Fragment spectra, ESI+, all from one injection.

{"title": 1, "pepmass": 385.2450, "charge_state": "1+", "MZ": [86.0966, 116.0709, 127.0868, 129.1023, 143.1181, 155.0816, 157.0972, 183.1495, 215.1395, 229.1550, 286.1756], "height": [3, 2, 3, 12, 5, 3, 2, 4, 36, 100, 2], "annotation": ["", "", "", "C6H13N2O+", "C7H15N2O+", "", "", "", "C10H19N2O3+", "C11H21N2O3+", ""]}
Call: Ion C18H33N4O5+, likely [M+H]+ of C18H32N4O5; structure open. Confidence 1.00. Observed at 2.1 min.
Structure candidates for C18H32N4O5 [M+H]+, most likely first: 0.06 CC(C)CC(NC(=O)C1CCCN1C(=O)CNC(=O)C(N)C(C)C)C(=O)O (in silico); 0.05 CCC(C)C(NC(=O)C1CCCN1C(=O)CNC(=O)C(N)C(C)C)C(=O)O (in silico); 0.89 not listed

{"title": 2, "pepmass": 302.1495, "charge_state": "1+", "MZ": [75.0556, 86.0966, 114.0551, 116.0708, 130.0652, 132.0809, 132.1021, 143.1181, 144.0810, 159.0920, 170.0603, 171.1131, 285.1233, 302.1474], "height": [7, 28, 21, 22, 13, 22, 8, 61, 16, 100, 28, 12, 68, 65], "annotation": ["", "", "", "", "", "C9H10N+", "", "", "C10H10N+", "C10H11N2+", "C11H8NO+", "", "C16H17N2O3+", "C16H20N3O3+ precursor"]}
Call: C16H19N3O3, [M+H]+: trp-pro or an isomer (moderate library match). NC(Cc1c[nH]c2ccccc12)C(=O)N1CCCC1C(=O)O. Compound class: Organic acids and derivatives / Carboxylic acids and derivatives. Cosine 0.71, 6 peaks. Observed at 2.1 min.

{"title": 3, "pepmass": 358.1136, "charge_state": "1+", "MZ": [76.0395, 85.0286, 86.0965, 89.0598, 98.0965, 103.0754, 129.0547, 133.0861, 137.0235, 147.1018, 211.1805, 212.0556, 213.1235, 341.2180], "height": [3, 72, 5, 6, 5, 9, 20, 4, 100, 4, 4, 94, 4, 4], "annotation": ["", "C4H5O2+", "C5H12N+", "C4H9O2+", "C6H12N+", "C5H11O2+", "C6H9O3+", "C6H13O3+", "C7H5O3+", "", "", "C9H10NO5+", "", ""]}
Call: Ion C15H20NO9+, likely [M+H]+ of C15H19NO9; structure open. Confidence 0.99. Observed at 2.1 min.

{"title": 4, "pepmass": 380.0960, "charge_state": "1+", "MZ": [85.0286, 120.0809, 159.0055, 169.0472, 202.0114, 234.0376, 305.0629, 348.0699, 380.0959], "height": [2, 4, 25, 2, 6, 100, 24, 4, 10], "annotation": ["", "", "C7H4NaO3+", "", "C8H5NNaO4+", "C9H9NNaO5+", "C13H14NaO7+", "", "C15H19NNaO9+ precursor"]}
Call: Ion C15H19NNaO9+, likely [M+Na]+ of C15H19NO9; structure open. Likely class: Organooxygen compounds. Confidence 0.99. Observed at 2.1 min.

{"title": 5, "pepmass": 415.2530, "charge_state": "1+", "MZ": [86.0966, 89.0599, 133.0861, 169.1339, 171.1495, 173.1287, 177.1122, 185.1649, 199.1440, 201.1241, 203.1393, 213.1600, 215.1395, 217.1552], "height": [33, 30, 18, 2, 5, 22, 4, 13, 5, 2, 9, 8, 100, 3], "annotation": ["C5H12N+", "C4H9O2+", "C6H13O3+", "", "C9H19N2O+", "C8H17N2O2+", "C8H17O4+", "C10H21N2O+", "C10H19N2O2+", "", "C9H19N2O3+", "C11H21N2O2+", "C10H19N2O3+", ""]}
Call: Ion C19H35N4O6+, likely [M+H]+ of C19H34N4O6; structure open. Confidence 0.96. Observed at 2.1 min.

{"title": 6, "pepmass": 306.1332, "charge_state": "1+", "MZ": [183.0806, 185.0598, 199.0755, 201.0911, 203.0703, 211.0755, 225.0913, 227.0706, 229.0862, 244.0970, 247.0965, 253.0860, 270.1124, 306.1331], "height": [35, 77, 11, 57, 7, 100, 20, 28, 80, 9, 79, 7, 8, 21], "annotation": ["C13H11O+", "C12H9O2+", "C13H11O2+", "C13H13O2+", "C12H11O3+", "C14H11O2+", "C15H13O2+", "C14H11O3+", "C14H13O3+", "C14H14NO3+", "C14H15O4+", "C16H13O3+", "C16H16NO3+", "C16H20NO5+ precursor"]}
Call: The ion is C16H20NO5+. Confidence 0.99. Observed at 2.1 min.

{"title": 7, "pepmass": 355.1863, "charge_state": "1+", "MZ": [86.0966, 97.0286, 139.0866, 167.0818, 192.1020, 194.1178, 211.1444, 212.1284, 223.1446, 238.1075, 309.1804, 319.1653, 337.1758, 355.1857], "height": [9, 9, 11, 10, 14, 35, 71, 40, 9, 20, 56, 59, 22, 100], "annotation": ["C5H12N+", "C5H5O2+", "C7H11N2O+", "C8H11N2O2+", "C11H14NO2+", "C11H16NO2+", "C11H19N2O2+", "C11H18NO3+", "C12H19N2O2+", "C12H16NO4+", "C16H25N2O4+", "C17H23N2O4+", "C17H25N2O5+", "C17H27N2O6+ precursor"]}
Call: Ion C17H27N2O6+, likely [M+H]+ of C17H26N2O6; structure open. Confidence 0.82. Observed at 2.2 min.
Structure candidates for C17H26N2O6 [M+H]+, most likely first: 0.27 CC(C)CC1C(=O)N2CCCC2C2(O)OC(C(=O)O)(C(C)C)C(=O)N12; 0.73 not listed

{"title": 8, "pepmass": 224.1649, "charge_state": "1+", "MZ": [118.0652, 120.0808, 132.0809, 133.0888, 146.0965, 147.1045, 148.1122, 162.0915, 165.1150, 168.0656, 188.1435, 206.1541, 224.1648], "height": [6, 6, 3, 2, 5, 4, 48, 3, 3, 2, 22, 96, 100], "annotation": ["C8H8N+", "C8H10N+", "", "", "C10H12N+", "", "C10H14N+", "", "", "", "C13H18N+", "C13H20NO+", "C13H22NO2+ precursor"]}
Call: Ion C13H22NO2+, likely [M+H]+ of C13H21NO2; structure open. Likely class: Benzene and substituted derivatives. Confidence 0.99. Observed at 2.2 min.
Structure candidates for C13H21NO2 [M+H]+, most likely first: 0.34 1-[N-(2-hydroxypropyl)-4-methylanilino]propan-2-ol, Cc1ccc(N(CC(C)O)CC(C)O)cc1; 0.15 1-[N-(2-hydroxypropyl)-3-methylanilino]propan-2-ol, Cc1cccc(N(CC(C)O)CC(C)O)c1; 0.06 1-[N-(2-hydroxypropyl)-2-methylanilino]propan-2-ol, Cc1ccccc1N(CC(C)O)CC(C)O; 0.45 not listed

{"title": 9, "pepmass": 230.1503, "charge_state": "1+", "MZ": [76.0508, 79.0545, 81.0701, 93.0701, 95.0856, 107.0857, 109.1013, 110.0965, 124.1121, 170.1177, 186.1602, 188.1283, 195.1131, 230.1501], "height": [12, 1, 2, 2, 6, 1, 2, 1, 2, 1, 2, 30, 2, 100], "annotation": ["", "C6H7+", "C6H9+", "C7H9+", "C7H11+", "C8H11+", "C8H13+", "C7H12N+", "C8H14N+", "C9H16NO2+", "C9H20N3O+", "C9H18NO3+", "C10H15N2O2+", "C10H20N3O3+ precursor"]}
Call: Formula C10H19N3O3 ([M+H]+), rings plus double bonds: 3. No structure assigned. Observed at 2.2 min.

{"title": 10, "pepmass": 257.1861, "charge_state": "1+", "MZ": [86.0966, 98.0966, 112.1121, 130.0864, 140.1435, 144.1020, 158.1178, 186.1490, 211.1806, 257.1866], "height": [12, 21, 2, 4, 24, 23, 10, 100, 5, 17], "annotation": ["C5H12N+", "C6H12N+", "", "", "C9H18N+", "C7H14NO2+", "C8H16NO2+", "C10H20NO2+", "C12H23N2O+", "C13H25N2O3+ precursor"]}
Call: Ion C13H25N2O3+, likely [M+H]+ of C13H24N2O3; structure open. Likely class: Carboxylic acids and derivatives. Confidence 0.88. Observed at 2.2 min.

{"title": 11, "pepmass": 387.2603, "charge_state": "1+", "MZ": [86.0966, 129.1025, 132.1021, 143.0815, 143.1180, 157.0976, 157.1338, 171.1494, 185.1286, 199.1443, 203.1394, 211.1443, 231.1704, 256.1658], "height": [100, 13, 25, 7, 12, 15, 31, 31, 39, 17, 36, 7, 14, 19], "annotation": ["C5H12N+", "C6H13N2O+", "C6H14NO2+", "C6H11N2O2+", "C7H15N2O+", "C7H13N2O2+", "C8H17N2O+", "C9H19N2O+", "C9H17N2O2+", "C10H19N2O2+", "C9H19N2O3+", "C11H19N2O2+", "C11H23N2O3+", "C12H22N3O3+"]}
Call: Ion C18H35N4O5+, likely [M+H]+ of C18H34N4O5; structure open. Likely class: Polypeptides. Confidence 0.93. Observed at 2.2 min.
Structure candidates for C18H34N4O5 [M+H]+, most likely first: 0.05 CCC(C)C(N)C(=O)NC(C)C(=O)NC(C)C(=O)NC(C(=O)O)C(C)CC; 0.04 CC(C)CC(N)C(=O)NC(C)C(=O)NC(C)C(=O)NC(CC(C)C)C(=O)O (in silico); 0.04 CC(C)CC(NC(=O)C(C)NC(=O)C(CC(C)C)NC(=O)C(C)N)C(=O)O; 0.87 not listed

{"title": 12, "pepmass": 316.2230, "charge_state": "1+", "MZ": [86.0966, 132.1020, 157.1337, 185.1286, 200.1758, 203.1392, 245.1863, 316.2231], "height": [100, 15, 71, 40, 3, 14, 3, 10], "annotation": ["C5H12N+", "C6H14NO2+", "C8H17N2O+", "C9H17N2O2+", "", "C9H19N2O3+", "", "C15H30N3O4+ precursor"]}
Call: Ion C15H30N3O4+, likely [M+H]+ of C15H29N3O4; structure open. Confidence 1.00. Observed at 2.2 min.
Structure candidates for C15H29N3O4 [M+H]+, most likely first: 0.13 Leu-Ala-Leu, CC(C)CC(N)C(=O)NC(C)C(=O)NC(CC(C)C)C(=O)O; 0.87 not listed

{"title": 13, "pepmass": 362.2090, "charge_state": "1+", "MZ": [86.0966, 104.0528, 120.0809, 132.0811, 155.1181, 169.1338, 188.0895, 197.1281, 203.1207, 215.1394, 217.1345, 245.1300, 263.1397, 362.2084], "height": [5, 4, 30, 5, 4, 7, 3, 3, 5, 100, 23, 16, 5, 26], "annotation": ["C5H12N+", "", "C8H10N+", "C9H10N+", "", "C9H17N2O+", "", "", "", "C10H19N2O3+", "C13H17N2O+", "C14H17N2O2+", "C14H19N2O3+", "C19H28N3O4+ precursor"]}
Call: Ion C19H28N3O4+, likely [M+H]+ of C19H27N3O4; structure open. Confidence 0.92. Observed at 2.3 min.
Structure candidates for C19H27N3O4 [M+H]+, most likely first: 0.49 Val-Pro-Phe, CC(C)C(N)C(=O)N1CCCC1C(=O)NC(Cc1ccccc1)C(=O)O; 0.04 Val-Phe-Pro, CC(C)C(N)C(=O)NC(Cc1ccccc1)C(=O)N1CCCC1C(=O)O; 0.04 Phe-Pro-Val, CC(C)C(NC(=O)C1CCCN1C(=O)C(N)Cc1ccccc1)C(=O)O; 0.43 not listed

{"title": 14, "pepmass": 186.1490, "charge_state": "1+", "MZ": [84.0809, 84.9598, 86.0966, 87.0998, 88.0393, 98.0965, 108.0889, 126.0549, 126.0915, 127.0754, 130.0863, 140.1071, 140.1435, 186.1490], "height": [16, 4, 32, 8, 8, 4, 2, 3, 6, 3, 17, 9, 100, 46], "annotation": ["C5H10N+", "", "C5H12N+", "", "C3H6NO2+", "C6H12N+", "", "", "C7H12NO+", "", "C6H12NO2+", "C8H14NO+", "C9H18N+", "C10H20NO2+ precursor"]}
Call: Ion C10H20NO2+, likely [M+H]+ of C10H19NO2; structure open. Likely class: Carboxylic acids and derivatives. Confidence 0.91. Observed at 2.3 min.

{"title": 15, "pepmass": 259.1652, "charge_state": "1+", "MZ": [84.0445, 88.1122, 126.0552, 130.0499, 153.1387, 154.1227, 171.1493, 172.0605, 199.1442, 200.1281, 213.1599, 217.1549, 241.1548, 259.1655], "height": [29, 64, 6, 71, 20, 100, 47, 14, 35, 26, 41, 26, 19, 26], "annotation": ["C4H6NO+", "C5H14N+", "C6H8NO2+", "C5H8NO3+", "C9H17N2+", "C9H16NO+", "C9H19N2O+", "C7H10NO4+", "C10H19N2O2+", "C10H18NO3+", "C11H21N2O2+", "C10H21N2O3+", "C12H21N2O3+", "C12H23N2O4+ precursor"]}
Call: Ion C12H23N2O4+, likely [M+H]+ of C12H22N2O4; structure open. Likely class: Carboxylic acids and derivatives. Confidence 0.99. Observed at 2.3 min.
Structure candidates for C12H22N2O4 [M+H]+, most likely first: 0.09 CCCCCNC(=O)CCC(NC(C)=O)C(=O)O (in silico); 0.04 CC(=O)NC(CCC(=O)NCCC(C)C)C(=O)O (in silico); 0.87 not listed

{"title": 16, "pepmass": 392.2226, "charge_state": "1+", "MZ": [86.0966, 136.0758, 141.1025, 149.0239, 169.1338, 180.1021, 215.1391, 229.1549, 233.1320, 242.1022, 261.1264, 279.1371, 328.2235, 392.2235], "height": [52, 17, 12, 10, 54, 51, 15, 26, 100, 16, 44, 14, 21, 31], "annotation": ["C5H12N+", "C8H10NO+", "C7H13N2O+", "C8H5O3+", "C9H17N2O+", "C10H14NO2+", "C10H19N2O3+", "C11H21N2O3+", "C10H21N2O2S+", "C11H16NO5+", "C11H21N2O3S+", "C11H23N2O4S+", "C16H30N3O4+", "C17H34N3O5S+ precursor"]}
Call: Ion C17H34N3O5S+, likely [M+H]+ of C17H33N3O5S; structure open. Likely class: Polypeptides. Confidence 0.97. Observed at 2.3 min.

{"title": 17, "pepmass": 481.2671, "charge_state": "1+", "MZ": [86.0966, 87.0554, 114.0917, 119.0494, 120.0808, 132.1022, 136.0758, 159.1129, 187.1077, 249.1591, 265.1526, 278.1397, 295.1649, 350.1719], "height": [7, 3, 3, 2, 4, 2, 100, 30, 12, 3, 3, 2, 34, 4], "annotation": ["C5H12N+", "", "", "", "C8H10N+", "", "C8H10NO+", "C7H15N2O2+", "C8H15N2O3+", "", "", "", "C15H23N2O4+", ""]}
Call: Ion C23H37N4O7+, likely [M+H]+ of C23H36N4O7; structure open. Likely class: Polypeptides. Confidence 0.99. Observed at 2.3 min.

{"title": 18, "pepmass": 217.1075, "charge_state": "1+", "MZ": [83.0493, 85.0650, 89.0234, 89.0598, 101.0598, 111.0441, 127.0754, 129.0546, 155.0703, 173.0809, 199.0965, 217.1073], "height": [16, 3, 2, 11, 16, 64, 5, 20, 100, 100, 11, 83], "annotation": ["C5H7O+", "", "", "C4H9O2+", "C5H9O2+", "C6H7O2+", "C7H11O2+", "C6H9O3+", "C8H11O3+", "C8H13O4+", "C10H15O4+", "C10H17O5+ precursor"]}
Call: The ion is C10H17O5+. Confidence 0.99. Observed at 2.3 min.

{"title": 19, "pepmass": 421.2461, "charge_state": "1+", "MZ": [86.0966, 115.0866, 120.0809, 157.1337, 166.0864, 171.1493, 185.1286, 191.1180, 199.1442, 203.1392, 219.1131, 237.1236, 256.1655, 421.2489], "height": [100, 7, 72, 38, 56, 17, 68, 36, 8, 19, 26, 47, 17, 18], "annotation": ["C5H12N+", "C5H11N2O+", "C8H10N+", "C8H17N2O+", "C9H12NO2+", "C9H19N2O+", "C9H17N2O2+", "C11H15N2O+", "C10H19N2O2+", "C9H19N2O3+", "C12H15N2O2+", "C12H17N2O3+", "C12H22N3O3+", "C21H33N4O5+ precursor"]}
Call: Ion C21H33N4O5+, likely [M+H]+ of C21H32N4O5; structure open. Likely class: Polypeptides. Confidence 0.97. Observed at 2.3 min.
Structure candidates for C21H32N4O5 [M+H]+, most likely first: 0.16 CC(C)CC(N)C(=O)NC(C)C(=O)NC(C)C(=O)NC(Cc1ccccc1)C(=O)O (in silico); 0.03 CCC(C)C(N)C(=O)NC(C)C(=O)NC(C)C(=O)NC(Cc1ccccc1)C(=O)O (in silico); 0.81 not listed

{"title": 20, "pepmass": 453.3438, "charge_state": "1+", "MZ": [86.0965, 96.0808, 114.0915, 116.0707, 120.0807, 140.0681, 209.1651, 213.1239, 226.1916, 227.1750, 228.1597, 322.2491, 435.3336, 453.3432], "height": [6, 8, 25, 7, 16, 7, 35, 19, 10, 6, 10, 34, 62, 100], "annotation": ["C5H12N+", "C6H10N+", "C6H12NO+", "C5H10NO2+", "C8H10N+", "", "C12H21N2O+", "C10H17N2O3+", "C12H24N3O+", "C12H23N2O2+", "C12H22NO3+", "C18H32N3O2+", "C24H43N4O3+", "C24H45N4O4+ precursor"]}
Call: The ion is C24H45N4O4+. Likely class: Lactams. Confidence 0.99. Observed at 2.4 min.

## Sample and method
Species: Amycolatopsis
Acquired on: Q-Exactive
Study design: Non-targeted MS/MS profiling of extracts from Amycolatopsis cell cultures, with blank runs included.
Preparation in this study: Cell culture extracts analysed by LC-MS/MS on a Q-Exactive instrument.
Run details: material: cell culture extract; method: Q-Exactive LC-MS/MS
Study: Amycolatopsis Extracts
Keywords: Amycolatopsis, LC-MS/MS, extracts
Repository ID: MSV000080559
